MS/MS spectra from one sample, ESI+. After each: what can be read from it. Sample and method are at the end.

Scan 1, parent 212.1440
(93.0557,6), (103.0531,8) C8H7+ (loss of C7H11N), (120.0805,100) C8H10N+ (loss of C7H8), (121.0845,12), (135.1046,7), (152.0606,5), (168.0811,6) C12H10N+ (loss of C3H8), (169.0883,25), (170.0965,37) C12H12N+ (loss of C3H6), (212.1437,60) C15H18N+ (precursor)
Interpretation: Composition C15H18N+; not identified further. Class: Benzene and substituted derivatives. Observed at 157 s.

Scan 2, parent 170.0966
(92.0473,17), (93.0571,100), (94.0594,9), (128.0619,15), (143.0875,7) C11H11+ (loss of HCN), (152.0615,33), (153.0688,24) C12H9+ (loss of NH3), (154.0663,8), (168.0792,20), (170.0947,80) C12H12N+ (precursor)
Interpretation: Composition C12H12N+; not identified further. Observed at 143 s.

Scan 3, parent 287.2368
(107.0849,17) C8H11+ (loss of C12H20O), (133.1012,26) C10H13+ (loss of C10H18O), (147.1168,26) C11H15+ (loss of C9H16O), (148.1166,16), (157.1012,27) C12H13+ (loss of C8H18O), (161.1323,19) C12H17+ (loss of C8H14O), (171.1152,25) C13H15+ (loss of C7H16O), (201.1642,17) C15H21+ (loss of C5H10O), (213.1636,17) C16H21+ (loss of C4H10O), (287.2357,100) C20H31O+ (precursor)
Interpretation: Composition C20H31O+; not identified further. Observed at 417 s.

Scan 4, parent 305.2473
(121.0131,35), (137.0076,67), (145.1016,35) C11H13+ (loss of C9H20O2), (153.0035,62), (155.0203,36), (171.0130,88), (173.1316,45) C13H17+ (loss of C7H16O2), (201.1633,100) C15H21+ (loss of C5H12O2), (202.1671,29), (287.2375,42) C20H31O+ (loss of H2O)
Interpretation: Composition C20H33O2+; not identified further. Observed at 166 s.

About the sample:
Organism: Homo sapiens
Mass spectrometer: maXis
Study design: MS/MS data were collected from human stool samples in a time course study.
Material: stool
Method: maXis instrument, MS/MS
Study: Human Stool Study from Human Stool
Tags: Human, Time Course, Stool
